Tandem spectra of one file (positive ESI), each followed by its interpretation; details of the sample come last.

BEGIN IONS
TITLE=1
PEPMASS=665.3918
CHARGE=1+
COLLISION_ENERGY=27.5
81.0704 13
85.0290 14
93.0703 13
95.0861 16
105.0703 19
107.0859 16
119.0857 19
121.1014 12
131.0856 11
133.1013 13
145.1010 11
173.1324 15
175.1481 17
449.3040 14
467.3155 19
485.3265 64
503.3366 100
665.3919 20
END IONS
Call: Level 3: related to the [M+H]+ ion of 3-O-beta-D-Glucopyranosylplatycodigenin, CC1(C)CCC2(C(=O)O)C(O)CC3(C)C(=CCC4C5(C)CC(O)C(OC6OC(CO)C(O)C(O)C6O)C(CO)(CO)C5CCC43C)C2C1, with -H2O (-18.0106 Da). (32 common, 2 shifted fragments) Ion formula C36H57O11+. Reads as water lost: an anhydro form, or an in-source dehydration ion of the same compound. The scaffold is a hypothesis.
Peaks: 665.3919 C36H57O11+ (precursor); 503.3366 C30H47O6+; 485.3265 C30H45O5+; 467.3155 C30H43O4+; 175.1481 C13H19+; 173.1324 C13H17+; 145.1010 C11H13+; 133.1013 C10H13+; 131.0856 C10H11+; 121.1014 C9H13+; 119.0857 C9H11+; 107.0859 C8H11+; 105.0703 C8H9+; 95.0861 C7H11+; 93.0703 C7H9+; 81.0704 C6H9+

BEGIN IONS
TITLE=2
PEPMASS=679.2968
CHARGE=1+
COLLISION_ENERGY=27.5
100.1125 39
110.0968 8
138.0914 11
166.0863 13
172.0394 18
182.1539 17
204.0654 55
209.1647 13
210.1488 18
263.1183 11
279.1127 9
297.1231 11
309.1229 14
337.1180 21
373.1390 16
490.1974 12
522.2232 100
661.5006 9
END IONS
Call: Ion C35H43N4O10+, likely [M+H]+ of C35H42N4O10; structure open. Likely class: Tetrapyrroles and derivatives. Confidence 0.94.
Peaks: 522.2232 C28H32N3O7+; 490.1974 C27H28N3O6+; 373.1390 C19H21N2O6+; 337.1180 C19H17N2O4+; 309.1229 C18H17N2O3+; 297.1231 C17H17N2O3+; 279.1127 C17H15N2O2+; 263.1183 C17H15N2O+; 210.1488 C12H20NO2+; 209.1647 C12H21N2O+; 204.0654 C11H10NO3+; 182.1539 C11H20NO+; 172.0394 C10H6NO2+; 166.0863 C9H12NO2+; 138.0914 C8H12NO+; 110.0968 C7H12N+; 100.1125 C6H14N+
Structure candidates for C35H42N4O10 [M+H]+, most likely first: Hv-NCC-1, COC(=O)C1C(=O)c2c([nH]c(Cc3[nH]c(C=O)c(C)c3CCO)c2C)C1c1[nH]c(CC2NC(=O)C(C(O)CO)=C2C)c(C)c1CCC(=O)O (0.48); none of these (0.52)

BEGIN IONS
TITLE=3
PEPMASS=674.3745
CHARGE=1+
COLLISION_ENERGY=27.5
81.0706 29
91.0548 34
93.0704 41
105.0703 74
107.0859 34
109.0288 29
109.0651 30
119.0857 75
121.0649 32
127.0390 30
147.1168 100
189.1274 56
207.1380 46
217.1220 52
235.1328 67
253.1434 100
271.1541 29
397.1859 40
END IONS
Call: Ion C33H56NO13+, likely [M+NH4]+ of C33H52O13; structure open. Confidence 0.93.
Peaks: 397.1859 C20H29O8+; 271.1541 C14H23O5+; 253.1434 C14H21O4+; 235.1328 C14H19O3+; 217.1220 C14H17O2+; 207.1380 C13H19O2+; 189.1274 C13H17O+; 147.1168 C11H15+; 127.0390 C6H7O3+; 121.0649 C8H9O+; 119.0857 C9H11+; 109.0651 C7H9O+; 109.0288 C6H5O2+; 107.0859 C8H11+; 105.0703 C8H9+; 93.0704 C7H9+; 91.0548 C7H7+; 81.0706 C6H9+

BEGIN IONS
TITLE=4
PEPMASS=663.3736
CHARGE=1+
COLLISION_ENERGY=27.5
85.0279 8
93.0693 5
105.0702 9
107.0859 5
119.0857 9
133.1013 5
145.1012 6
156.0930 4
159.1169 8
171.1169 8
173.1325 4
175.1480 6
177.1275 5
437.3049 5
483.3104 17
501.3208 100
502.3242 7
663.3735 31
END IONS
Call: Ion C36H55O11+, likely [M+H]+ of C36H54O11; structure open. Confidence 0.99.
Peaks: 663.3735 C36H55O11+ (precursor); 501.3208 C30H45O6+; 483.3104 C30H43O5+; 437.3049 C29H41O3+; 177.1275 C12H17O+; 175.1480 C13H19+; 171.1169 C13H15+; 159.1169 C12H15+; 145.1012 C11H13+; 133.1013 C10H13+; 119.0857 C9H11+; 107.0859 C8H11+; 105.0702 C8H9+; 93.0693 C7H9+; 85.0279 C4H5O2+

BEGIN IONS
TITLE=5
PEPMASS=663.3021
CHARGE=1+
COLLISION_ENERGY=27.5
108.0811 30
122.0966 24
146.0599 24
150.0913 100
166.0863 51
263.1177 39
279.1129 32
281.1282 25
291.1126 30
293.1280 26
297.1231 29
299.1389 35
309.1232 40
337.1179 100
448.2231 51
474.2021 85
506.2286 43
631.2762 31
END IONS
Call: Ion C35H43N4O9+, likely [M+H]+ of C35H42N4O9; structure open. Likely class: Tetrapyrroles and derivatives. Confidence 0.96.
Peaks: 631.2762 C34H39N4O8+; 506.2286 C28H32N3O6+; 474.2021 C27H28N3O5+; 448.2231 C26H30N3O4+; 337.1179 C19H17N2O4+; 309.1232 C18H17N2O3+; 299.1389 C17H19N2O3+; 297.1231 C17H17N2O3+; 293.1280 C18H17N2O2+; 291.1126 C18H15N2O2+; 281.1282 C17H17N2O2+; 279.1129 C17H15N2O2+; 263.1177 C17H15N2O+; 166.0863 C9H12NO2+; 150.0913 C9H12NO+; 146.0599 C9H8NO+; 122.0966 C8H12N+; 108.0811 C7H10N+
Structure candidates for C35H42N4O9 [M+H]+, most likely first: CCc1c(Cc2[nH]c3c(c2C)C(=O)C(C(=O)OC)C3c2[nH]c(CC3NC(=O)C(C(O)CO)=C3C)c(C)c2CCC(=O)O)[nH]c(C=O)c1C (in silico) (0.06); COC(=O)C1C(=O)c2c([nH]c(Cc3[nH]c(C=O)c(C)c3CCO)c2C)C1c1[nH]c(CC2NC(=O)C(CCO)=C2C)c(C)c1CCC(=O)O (in silico) (0.05); CC(=O)CCc1c(C2c3[nH]c(Cc4[nH]c(C=O)c(C)c4CCO)c(C)c3C(=O)C2C(=O)O)[nH]c(CC2NC(=O)C(C(O)CO)=C2C)c1C (0.03); none of these (0.86)

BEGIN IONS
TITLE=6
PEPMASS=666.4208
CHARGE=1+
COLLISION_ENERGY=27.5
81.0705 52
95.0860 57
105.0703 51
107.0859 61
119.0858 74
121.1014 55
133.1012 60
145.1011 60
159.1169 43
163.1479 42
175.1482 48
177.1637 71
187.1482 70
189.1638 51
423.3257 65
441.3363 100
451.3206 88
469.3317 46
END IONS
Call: Level 3: related to the [M+NH4]+ ion of Ilexhainanoside D, CC1(C)CCC2(C(=O)OC3OC(CO)C(O)C(O)C3O)CCC3(C)C(=CCC4C5(C)CCC(O)C(C)(C(=O)O)C5CCC43C)C2C1O, with -O (-15.9949 Da). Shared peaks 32, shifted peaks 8. So [M+NH4]+ of C36H56O10. Suggests one oxygen fewer (a deoxy form). The formula is firmer than the structure.
Peaks: 469.3317 C30H45O4+; 441.3363 C29H45O3+; 423.3257 C29H43O2+; 189.1638 C14H21+; 187.1482 C14H19+; 175.1482 C13H19+; 163.1479 C12H19+; 159.1169 C12H15+; 145.1011 C11H13+; 133.1012 C10H13+; 121.1014 C9H13+; 119.0858 C9H11+; 107.0859 C8H11+; 105.0703 C8H9+; 95.0860 C7H11+; 81.0705 C6H9+

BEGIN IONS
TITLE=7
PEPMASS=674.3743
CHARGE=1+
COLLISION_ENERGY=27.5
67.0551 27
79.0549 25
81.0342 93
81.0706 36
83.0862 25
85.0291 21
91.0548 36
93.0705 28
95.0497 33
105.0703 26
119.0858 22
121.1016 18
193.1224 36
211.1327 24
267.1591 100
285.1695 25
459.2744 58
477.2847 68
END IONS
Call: Ion C33H56NO13+, likely [M+NH4]+ of C33H52O13; structure open. Confidence 0.91.
Peaks: 477.2847 C27H41O7+; 285.1695 C15H25O5+; 267.1591 C15H23O4+; 211.1327 C12H19O3+; 193.1224 C12H17O2+; 121.1016 C9H13+; 119.0858 C9H11+; 105.0703 C8H9+; 95.0497 C6H7O+; 93.0705 C7H9+; 91.0548 C7H7+; 85.0291 C4H5O2+; 83.0862 C6H11+; 81.0706 C6H9+; 81.0342 C5H5O+; 79.0549 C6H7+; 67.0551 C5H7+

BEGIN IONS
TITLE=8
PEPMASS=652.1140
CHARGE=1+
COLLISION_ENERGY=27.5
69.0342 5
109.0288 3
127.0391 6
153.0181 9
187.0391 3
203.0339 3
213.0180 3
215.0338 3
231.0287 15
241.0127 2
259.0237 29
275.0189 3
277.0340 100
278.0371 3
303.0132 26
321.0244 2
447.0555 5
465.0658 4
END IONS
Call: Ion C27H26NO18+, likely [M+NH4]+ of C27H22O18; structure open. Likely class: Tannins. Confidence 1.00.
Peaks: 465.0658 C20H17O13+; 447.0555 C20H15O12+; 277.0340 C13H9O7+; 259.0237 C13H7O6+; 231.0287 C12H7O5+; 153.0181 C7H5O4+; 127.0391 C6H7O3+; 69.0342 C4H5O+

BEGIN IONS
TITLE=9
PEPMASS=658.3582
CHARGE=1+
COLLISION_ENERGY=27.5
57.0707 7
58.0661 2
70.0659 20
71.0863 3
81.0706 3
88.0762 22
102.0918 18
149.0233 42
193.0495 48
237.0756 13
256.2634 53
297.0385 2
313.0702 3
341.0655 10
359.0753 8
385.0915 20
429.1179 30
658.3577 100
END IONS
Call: Formula only (level 4): ion C36H52NO10+; adduct uncertain.
Peaks: 658.3577 C36H52NO10+ (precursor); 429.1179 C22H21O9+; 385.0915 C20H17O8+; 341.0655 C18H13O7+; 313.0702 C17H13O6+; 256.2634 C16H34NO+; 237.0756 C12H13O5+; 193.0495 C10H9O4+; 149.0233 C8H5O3+; 102.0918 C5H12NO+; 88.0762 C4H10NO+; 81.0706 C6H9+; 71.0863 C5H11+; 70.0659 C4H8N+; 57.0707 C4H9+

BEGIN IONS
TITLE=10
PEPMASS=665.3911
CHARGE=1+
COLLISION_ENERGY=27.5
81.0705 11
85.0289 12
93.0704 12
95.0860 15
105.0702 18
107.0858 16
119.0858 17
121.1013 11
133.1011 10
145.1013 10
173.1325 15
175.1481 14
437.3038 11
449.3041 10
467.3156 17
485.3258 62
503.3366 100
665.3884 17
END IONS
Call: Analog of 3-O-beta-D-Glucopyranosylplatycodigenin (CC1(C)CCC2(C(=O)O)C(O)CC3(C)C(=CCC4C5(C)CC(O)C(OC6OC(CO)C(O)C(O)C6O)C(CO)(CO)C5CCC43C)C2C1); mass difference -18.0106, -H2O. 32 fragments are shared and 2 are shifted. Ion formula C36H57O11+. Most simply water lost: an anhydro form, or an in-source dehydration ion of the same compound, position undetermined. The link is tentative.
Peaks: 665.3884 C36H57O11+ (precursor); 503.3366 C30H47O6+; 485.3258 C30H45O5+; 467.3156 C30H43O4+; 175.1481 C13H19+; 173.1325 C13H17+; 145.1013 C11H13+; 133.1011 C10H13+; 121.1013 C9H13+; 119.0858 C9H11+; 107.0858 C8H11+; 105.0702 C8H9+; 95.0860 C7H11+; 93.0704 C7H9+; 81.0705 C6H9+

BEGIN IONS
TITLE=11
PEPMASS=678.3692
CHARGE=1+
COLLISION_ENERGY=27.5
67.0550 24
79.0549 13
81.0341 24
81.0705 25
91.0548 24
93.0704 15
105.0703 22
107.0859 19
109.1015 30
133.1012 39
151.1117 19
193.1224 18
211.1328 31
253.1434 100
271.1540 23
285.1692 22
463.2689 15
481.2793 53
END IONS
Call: Ion C32H56NO14+, likely [M+NH4]+ of C32H52O14; structure open. Confidence 0.97.
Peaks: 481.2793 C26H41O8+; 285.1692 C15H25O5+; 271.1540 C14H23O5+; 253.1434 C14H21O4+; 211.1328 C12H19O3+; 193.1224 C12H17O2+; 151.1117 C10H15O+; 133.1012 C10H13+; 109.1015 C8H13+; 107.0859 C8H11+; 105.0703 C8H9+; 93.0704 C7H9+; 91.0548 C7H7+; 81.0705 C6H9+; 81.0341 C5H5O+; 79.0549 C6H7+; 67.0550 C5H7+

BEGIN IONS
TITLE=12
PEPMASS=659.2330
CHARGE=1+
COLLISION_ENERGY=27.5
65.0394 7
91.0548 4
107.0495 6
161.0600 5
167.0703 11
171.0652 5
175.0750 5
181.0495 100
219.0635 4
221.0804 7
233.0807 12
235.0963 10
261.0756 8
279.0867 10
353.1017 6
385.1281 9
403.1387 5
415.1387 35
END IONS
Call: Ion C33H39O14+, likely [M+H]+ of C33H38O14; structure open. Likely class: Furanoid lignans. Confidence 0.95.
Peaks: 415.1387 C22H23O8+; 403.1387 C21H23O8+; 385.1281 C21H21O7+; 353.1017 C20H17O6+; 279.0867 C14H15O6+; 261.0756 C14H13O5+; 235.0963 C13H15O4+; 233.0807 C13H13O4+; 221.0804 C12H13O4+; 181.0495 C9H9O4+; 175.0750 C11H11O2+; 171.0652 C8H11O4+; 167.0703 C9H11O3+; 161.0600 C10H9O2+; 107.0495 C7H7O+; 91.0548 C7H7+; 65.0394 C5H5+

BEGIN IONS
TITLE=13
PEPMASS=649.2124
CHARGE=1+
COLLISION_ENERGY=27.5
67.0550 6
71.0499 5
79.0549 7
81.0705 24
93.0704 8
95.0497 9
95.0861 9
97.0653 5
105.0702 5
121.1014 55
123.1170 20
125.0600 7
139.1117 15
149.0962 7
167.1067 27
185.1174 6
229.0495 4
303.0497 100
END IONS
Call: Ion formula probably C31H37O15+. Likely class: Flavonoids. Confidence 0.83.
Peaks: 303.0497 C15H11O7+; 229.0495 C13H9O4+; 185.1174 C10H17O3+; 167.1067 C10H15O2+; 149.0962 C10H13O+; 139.1117 C9H15O+; 125.0600 C7H9O2+; 123.1170 C9H15+; 121.1014 C9H13+; 105.0702 C8H9+; 97.0653 C6H9O+; 95.0861 C7H11+; 95.0497 C6H7O+; 93.0704 C7H9+; 81.0705 C6H9+; 79.0549 C6H7+; 71.0499 C4H7O+; 67.0550 C5H7+

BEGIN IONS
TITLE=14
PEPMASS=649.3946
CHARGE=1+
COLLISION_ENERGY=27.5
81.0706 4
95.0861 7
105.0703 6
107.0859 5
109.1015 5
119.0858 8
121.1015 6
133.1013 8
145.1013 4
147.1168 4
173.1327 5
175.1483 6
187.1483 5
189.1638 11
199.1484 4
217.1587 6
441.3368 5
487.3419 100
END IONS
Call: Ion C36H57O10+, likely [M+H]+ of C36H56O10; structure open. Likely class: Prenol lipids. Confidence 1.00.
Peaks: 487.3419 C30H47O5+; 441.3368 C29H45O3+; 217.1587 C15H21O+; 189.1638 C14H21+; 187.1483 C14H19+; 175.1483 C13H19+; 173.1327 C13H17+; 145.1013 C11H13+; 133.1013 C10H13+; 121.1015 C9H13+; 119.0858 C9H11+; 109.1015 C8H13+; 107.0859 C8H11+; 105.0703 C8H9+; 95.0861 C7H11+; 81.0706 C6H9+

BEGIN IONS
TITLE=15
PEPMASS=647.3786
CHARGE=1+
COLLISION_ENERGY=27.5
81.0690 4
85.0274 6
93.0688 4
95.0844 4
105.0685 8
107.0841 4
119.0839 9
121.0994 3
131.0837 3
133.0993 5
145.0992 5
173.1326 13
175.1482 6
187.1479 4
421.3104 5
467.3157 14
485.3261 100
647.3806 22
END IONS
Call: Ion C36H55O10+, likely [M+H]+ of C36H54O10; structure open. Confidence 0.99.
Peaks: 647.3806 C36H55O10+ (precursor); 485.3261 C30H45O5+; 467.3157 C30H43O4+; 421.3104 C29H41O2+; 175.1482 C13H19+; 173.1326 C13H17+

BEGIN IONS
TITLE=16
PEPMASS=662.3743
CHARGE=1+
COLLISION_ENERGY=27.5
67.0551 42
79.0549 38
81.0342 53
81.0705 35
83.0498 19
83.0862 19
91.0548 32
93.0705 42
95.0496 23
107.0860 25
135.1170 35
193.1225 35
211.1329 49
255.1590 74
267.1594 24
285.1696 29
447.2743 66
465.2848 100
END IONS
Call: Ion C32H56NO13+, likely [M+NH4]+ of C32H52O13; structure open. Confidence 0.93.
Peaks: 465.2848 C26H41O7+; 285.1696 C15H25O5+; 267.1594 C15H23O4+; 255.1590 C14H23O4+; 211.1329 C12H19O3+; 193.1225 C12H17O2+; 135.1170 C10H15+; 107.0860 C8H11+; 95.0496 C6H7O+; 93.0705 C7H9+; 91.0548 C7H7+; 83.0862 C6H11+; 83.0498 C5H7O+; 81.0705 C6H9+; 81.0342 C5H5O+; 79.0549 C6H7+; 67.0551 C5H7+

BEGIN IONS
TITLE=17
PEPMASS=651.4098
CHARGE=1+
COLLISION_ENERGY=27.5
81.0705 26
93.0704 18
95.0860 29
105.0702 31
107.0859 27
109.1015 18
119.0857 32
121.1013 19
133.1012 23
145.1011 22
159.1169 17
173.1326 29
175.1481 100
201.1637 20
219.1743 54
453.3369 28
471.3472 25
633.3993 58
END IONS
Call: Ion C36H59O10+, likely [M+H]+ of C36H58O10; structure open. Likely class: Prenol lipids. Confidence 0.92.
Peaks: 633.3993 C36H57O9+; 471.3472 C30H47O4+; 453.3369 C30H45O3+; 219.1743 C15H23O+; 201.1637 C15H21+; 175.1481 C13H19+; 173.1326 C13H17+; 159.1169 C12H15+; 145.1011 C11H13+; 133.1012 C10H13+; 121.1013 C9H13+; 119.0857 C9H11+; 109.1015 C8H13+; 107.0859 C8H11+; 105.0702 C8H9+; 95.0860 C7H11+; 93.0704 C7H9+; 81.0705 C6H9+
Structure candidates for C36H58O10 [M+H]+, most likely first: CC1(C)CCC2(C(=O)O)CCC3(C)C(=CCC4C5(C)CC(O)C(OC6OC(CO)C(O)C(O)C6O)C(C)(CO)C5CCC43C)C2C1 (0.06); Arjunglucoside II, CC1(C)CCC2(C(=O)OC3OC(CO)C(O)C(O)C3O)CCC3(C)C(=CCC4C5(C)CC(O)C(O)C(C)(CO)C5CCC43C)C2C1 (0.05); quadranoside IV, CC1CCC2(C(=O)OC3OC(CO)C(O)C(O)C3O)CCC3(C)C(=CCC4C5(C)CC(O)C(O)C(C)(CO)C5CCC43C)C2C1C (0.04); none of these (0.85)

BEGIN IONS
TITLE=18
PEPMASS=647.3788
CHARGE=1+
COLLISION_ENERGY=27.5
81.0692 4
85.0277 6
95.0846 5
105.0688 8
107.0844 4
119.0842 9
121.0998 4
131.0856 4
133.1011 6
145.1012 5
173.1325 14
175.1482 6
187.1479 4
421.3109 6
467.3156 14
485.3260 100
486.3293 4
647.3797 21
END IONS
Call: Composition C36H55O10+; not identified further. Likely class: Prenol lipids. Confidence 1.00.
Peaks: 647.3797 C36H55O10+ (precursor); 485.3260 C30H45O5+; 467.3156 C30H43O4+; 421.3109 C29H41O2+; 187.1479 C14H19+; 175.1482 C13H19+; 173.1325 C13H17+; 145.1012 C11H13+; 133.1011 C10H13+; 95.0846 C7H11+; 85.0277 C4H5O2+

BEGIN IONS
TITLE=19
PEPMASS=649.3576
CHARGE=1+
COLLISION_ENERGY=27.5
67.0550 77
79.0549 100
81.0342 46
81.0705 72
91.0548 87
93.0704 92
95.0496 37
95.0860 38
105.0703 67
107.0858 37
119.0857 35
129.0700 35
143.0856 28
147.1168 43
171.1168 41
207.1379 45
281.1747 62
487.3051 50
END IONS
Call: Composition C35H53O11+; not identified further. Confidence 0.94.
Peaks: 487.3051 C29H43O6+; 281.1747 C16H25O4+; 207.1379 C13H19O2+; 171.1168 C13H15+; 147.1168 C11H15+; 143.0856 C11H11+; 129.0700 C10H9+; 119.0857 C9H11+; 107.0858 C8H11+; 105.0703 C8H9+; 95.0860 C7H11+; 95.0496 C6H7O+; 93.0704 C7H9+; 91.0548 C7H7+; 81.0705 C6H9+; 81.0342 C5H5O+; 79.0549 C6H7+; 67.0550 C5H7+

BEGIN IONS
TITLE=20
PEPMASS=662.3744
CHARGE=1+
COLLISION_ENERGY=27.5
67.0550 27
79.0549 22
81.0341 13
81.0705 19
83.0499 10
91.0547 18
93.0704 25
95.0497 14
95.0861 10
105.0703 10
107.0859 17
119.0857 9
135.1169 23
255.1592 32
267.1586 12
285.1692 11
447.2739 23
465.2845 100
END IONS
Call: Ion C32H56NO13+, likely [M+NH4]+ of C32H52O13; structure open. Confidence 0.93.
Peaks: 465.2845 C26H41O7+; 285.1692 C15H25O5+; 267.1586 C15H23O4+; 255.1592 C14H23O4+; 135.1169 C10H15+; 119.0857 C9H11+; 107.0859 C8H11+; 105.0703 C8H9+; 95.0861 C7H11+; 95.0497 C6H7O+; 93.0704 C7H9+; 91.0547 C7H7+; 83.0499 C5H7O+; 81.0705 C6H9+; 81.0341 C5H5O+; 79.0549 C6H7+; 67.0550 C5H7+

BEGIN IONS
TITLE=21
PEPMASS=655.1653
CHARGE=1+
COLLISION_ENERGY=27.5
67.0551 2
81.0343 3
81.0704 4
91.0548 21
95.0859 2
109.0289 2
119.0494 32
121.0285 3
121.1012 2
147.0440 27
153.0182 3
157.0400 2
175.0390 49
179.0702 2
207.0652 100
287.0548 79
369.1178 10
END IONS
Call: Ion C32H31O15+, likely [M+H]+ of C32H30O15; structure open. Likely class: Flavonoids. Confidence 0.97.
Peaks: 369.1178 C17H21O9+; 287.0548 C15H11O6+; 207.0652 C11H11O4+; 175.0390 C10H7O3+; 147.0440 C9H7O2+; 119.0494 C8H7O+; 91.0548 C7H7+
Structure candidates for C32H30O15 [M+H]+, most likely first: COc1cc(C=CC(=O)OCC2OC(Oc3cc(O)c4c(=O)cc(-c5ccc(O)c(O)c5)oc4c3)C(O)C(O)C2O)cc(OC)c1O (in silico) (0.14); COc1cc(C=CC(=O)OC2C(CO)OC(Oc3cc4c(O)cc(=O)cc-4oc3-c3ccc(O)c(O)c3)C(O)C2O)cc(OC)c1O (0.05); COc1cc(C=CC(=O)OCC2OC(Oc3cc4c(=O)cc(O)cc-4oc3-c3ccc(O)c(O)c3)C(O)C(O)C2O)cc(OC)c1O (in silico) (0.05); COc1cc(C=CC(=O)OCC2OC(Oc3cc4oc(-c5ccc(O)cc5)cc(=O)c4c(O)c3O)C(O)C(O)C2O)cc(OC)c1O (in silico) (0.03); none of these (0.73)

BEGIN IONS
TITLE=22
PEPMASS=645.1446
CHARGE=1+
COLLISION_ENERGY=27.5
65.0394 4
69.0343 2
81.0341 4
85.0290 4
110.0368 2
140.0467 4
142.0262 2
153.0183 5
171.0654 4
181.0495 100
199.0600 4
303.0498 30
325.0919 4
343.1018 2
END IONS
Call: Composition C30H29O16+; not identified further. Likely class: Tannins. Confidence 1.00.
Peaks: 325.0919 C15H17O8+; 303.0498 C15H11O7+; 181.0495 C9H9O4+; 153.0183 C7H5O4+; 85.0290 C4H5O2+; 65.0394 C5H5+

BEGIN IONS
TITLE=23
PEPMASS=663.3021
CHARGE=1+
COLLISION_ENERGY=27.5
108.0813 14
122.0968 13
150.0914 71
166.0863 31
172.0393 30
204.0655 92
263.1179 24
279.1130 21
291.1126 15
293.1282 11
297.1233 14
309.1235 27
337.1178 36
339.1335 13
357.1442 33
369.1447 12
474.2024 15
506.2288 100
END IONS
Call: Ion C35H43N4O9+, likely [M+H]+ of C35H42N4O9; structure open. Likely class: Tetrapyrroles and derivatives. Confidence 0.93.
Peaks: 506.2288 C28H32N3O6+; 474.2024 C27H28N3O5+; 369.1447 C20H21N2O5+; 357.1442 C19H21N2O5+; 339.1335 C19H19N2O4+; 337.1178 C19H17N2O4+; 309.1235 C18H17N2O3+; 297.1233 C17H17N2O3+; 293.1282 C18H17N2O2+; 291.1126 C18H15N2O2+; 279.1130 C17H15N2O2+; 263.1179 C17H15N2O+; 204.0655 C11H10NO3+; 172.0393 C10H6NO2+; 166.0863 C9H12NO2+; 150.0914 C9H12NO+; 122.0968 C8H12N+; 108.0813 C7H10N+
Structure candidates for C35H42N4O9 [M+H]+, most likely first: CCc1c(Cc2[nH]c3c(c2C)C(=O)C(C(=O)OC)C3c2[nH]c(CC3NC(=O)C(C(O)CO)=C3C)c(C)c2CCC(=O)O)[nH]c(C=O)c1C (in silico) (0.06); COC(=O)C1C(=O)c2c([nH]c(Cc3[nH]c(C=O)c(C)c3CCO)c2C)C1c1[nH]c(CC2NC(=O)C(CCO)=C2C)c(C)c1CCC(=O)O (in silico) (0.05); CC(=O)CCc1c(C2c3[nH]c(Cc4[nH]c(C=O)c(C)c4CCO)c(C)c3C(=O)C2C(=O)O)[nH]c(CC2NC(=O)C(C(O)CO)=C2C)c1C (0.03); none of these (0.86)

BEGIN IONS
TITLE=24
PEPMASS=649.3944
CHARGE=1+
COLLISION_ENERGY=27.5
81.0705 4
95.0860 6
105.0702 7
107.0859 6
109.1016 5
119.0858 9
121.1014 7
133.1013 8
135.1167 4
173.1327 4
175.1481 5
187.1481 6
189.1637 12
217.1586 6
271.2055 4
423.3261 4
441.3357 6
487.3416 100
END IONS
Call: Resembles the [M+H]+ spectrum of a known compound (CC1(C)CCC2(C(=O)OC3OC(CO)C(O)C(O)C3O)CCC3(C)C(=CCC4C5(C)CC(O)C(O)C(C)(C=O)C5CCC43C)C2C1O, m/z 665.3895); the precursor differs by -O. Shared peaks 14, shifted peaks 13. Likely C36H56O10, observed as [M+H]+. Treat the relationship as a lead only.
Peaks: 487.3416 C30H47O5+; 441.3357 C29H45O3+; 423.3261 C29H43O2+; 271.2055 C19H27O+; 217.1586 C15H21O+; 189.1637 C14H21+; 187.1481 C14H19+; 173.1327 C13H17+; 135.1167 C10H15+; 133.1013 C10H13+; 121.1014 C9H13+; 119.0858 C9H11+; 109.1016 C8H13+; 107.0859 C8H11+

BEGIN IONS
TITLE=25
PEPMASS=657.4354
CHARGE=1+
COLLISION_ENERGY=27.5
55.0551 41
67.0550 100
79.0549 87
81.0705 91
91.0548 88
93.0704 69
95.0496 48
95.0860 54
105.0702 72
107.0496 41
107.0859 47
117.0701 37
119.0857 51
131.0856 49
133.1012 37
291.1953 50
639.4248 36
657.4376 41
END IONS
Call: Composition C39H61O8+; not identified further. Confidence 0.93.
Peaks: 657.4376 C39H61O8+ (precursor); 639.4248 C39H59O7+; 291.1953 C18H27O3+; 133.1012 C10H13+; 131.0856 C10H11+; 119.0857 C9H11+; 117.0701 C9H9+; 107.0859 C8H11+; 107.0496 C7H7O+; 105.0702 C8H9+; 95.0860 C7H11+; 95.0496 C6H7O+; 93.0704 C7H9+; 91.0548 C7H7+; 81.0705 C6H9+; 79.0549 C6H7+; 67.0550 C5H7+; 55.0551 C4H7+

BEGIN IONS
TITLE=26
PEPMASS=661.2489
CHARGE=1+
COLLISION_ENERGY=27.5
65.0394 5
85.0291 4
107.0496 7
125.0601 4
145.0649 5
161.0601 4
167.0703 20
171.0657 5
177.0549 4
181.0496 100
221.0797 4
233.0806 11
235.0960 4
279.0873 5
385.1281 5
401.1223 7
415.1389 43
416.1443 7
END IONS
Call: Ion C33H41O14+, likely [M+H]+ of C33H40O14; structure open. Confidence 0.96.
Peaks: 415.1389 C22H23O8+; 385.1281 C21H21O7+; 279.0873 C14H15O6+; 235.0960 C13H15O4+; 233.0806 C13H13O4+; 181.0496 C9H9O4+; 177.0549 C10H9O3+; 171.0657 C8H11O4+; 167.0703 C9H11O3+; 161.0601 C10H9O2+; 145.0649 C10H9O+; 125.0601 C7H9O2+; 107.0496 C7H7O+; 85.0291 C4H5O2+; 65.0394 C5H5+

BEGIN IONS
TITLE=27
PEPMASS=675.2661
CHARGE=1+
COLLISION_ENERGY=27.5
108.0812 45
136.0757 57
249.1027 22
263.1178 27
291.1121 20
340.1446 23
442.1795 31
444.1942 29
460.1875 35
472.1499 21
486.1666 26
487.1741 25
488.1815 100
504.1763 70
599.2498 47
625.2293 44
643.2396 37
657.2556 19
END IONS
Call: Ion C35H39N4O10+, likely [M+H]+ of C35H38N4O10; structure open. Likely class: Tetrapyrroles and derivatives. Confidence 0.94.
Peaks: 657.2556 C35H37N4O9+; 643.2396 C34H35N4O9+; 625.2293 C34H33N4O8+; 599.2498 C33H35N4O7+; 504.1763 C27H26N3O7+; 488.1815 C27H26N3O6+; 487.1741 C27H25N3O6+•; 486.1666 C27H24N3O6+; 472.1499 C26H22N3O6+; 460.1875 C26H26N3O5+; 340.1446 C22H18N3O+; 291.1121 C18H15N2O2+; 263.1178 C17H15N2O+; 249.1027 C16H13N2O+; 136.0757 C8H10NO+; 108.0812 C7H10N+

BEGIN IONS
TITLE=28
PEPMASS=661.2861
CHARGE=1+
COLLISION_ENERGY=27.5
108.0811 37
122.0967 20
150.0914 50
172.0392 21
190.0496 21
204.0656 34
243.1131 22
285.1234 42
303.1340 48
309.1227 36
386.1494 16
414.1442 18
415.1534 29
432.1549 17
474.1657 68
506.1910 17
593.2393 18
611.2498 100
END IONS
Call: Ion C35H41N4O9+, likely [M+H]+ of C35H40N4O9; structure open. Likely class: Tetrapyrroles and derivatives. Confidence 0.99.
Peaks: 611.2498 C34H35N4O7+; 593.2393 C34H33N4O6+; 474.1657 C26H24N3O6+; 432.1549 C24H22N3O5+; 414.1442 C24H20N3O4+; 386.1494 C23H20N3O3+; 309.1227 C18H17N2O3+; 303.1340 C16H19N2O4+; 285.1234 C16H17N2O3+; 243.1131 C14H15N2O2+; 204.0656 C11H10NO3+; 190.0496 C10H8NO3+; 172.0392 C10H6NO2+; 150.0914 C9H12NO+; 122.0967 C8H12N+; 108.0811 C7H10N+
Structure candidates for C35H40N4O9 [M+H]+, most likely first: CCc1c(Cc2[nH]c3c(c2C)C(=O)C(C(=O)OC)C3c2[nH]c(C=C3NC(=O)C(C(O)CO)=C3C)c(C)c2CCC(=O)O)[nH]c(C=O)c1C (in silico) (0.20); none of these (0.80)

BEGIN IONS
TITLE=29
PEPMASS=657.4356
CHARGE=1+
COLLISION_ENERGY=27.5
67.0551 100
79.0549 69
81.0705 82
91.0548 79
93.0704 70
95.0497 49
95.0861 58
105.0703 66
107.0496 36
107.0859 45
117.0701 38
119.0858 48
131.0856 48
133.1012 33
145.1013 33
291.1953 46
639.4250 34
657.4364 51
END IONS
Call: Composition C39H61O8+; not identified further. Confidence 0.93.
Peaks: 657.4364 C39H61O8+ (precursor); 639.4250 C39H59O7+; 291.1953 C18H27O3+; 145.1013 C11H13+; 133.1012 C10H13+; 131.0856 C10H11+; 119.0858 C9H11+; 117.0701 C9H9+; 107.0859 C8H11+; 107.0496 C7H7O+; 105.0703 C8H9+; 95.0861 C7H11+; 95.0497 C6H7O+; 93.0704 C7H9+; 91.0548 C7H7+; 81.0705 C6H9+; 79.0549 C6H7+; 67.0551 C5H7+

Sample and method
Species named by the depositors: Carya illinoinensis
Instrument: Q Exactive
Project: Reference metabolome of Carya illinoinensis, several tissues, redundant spectra removed
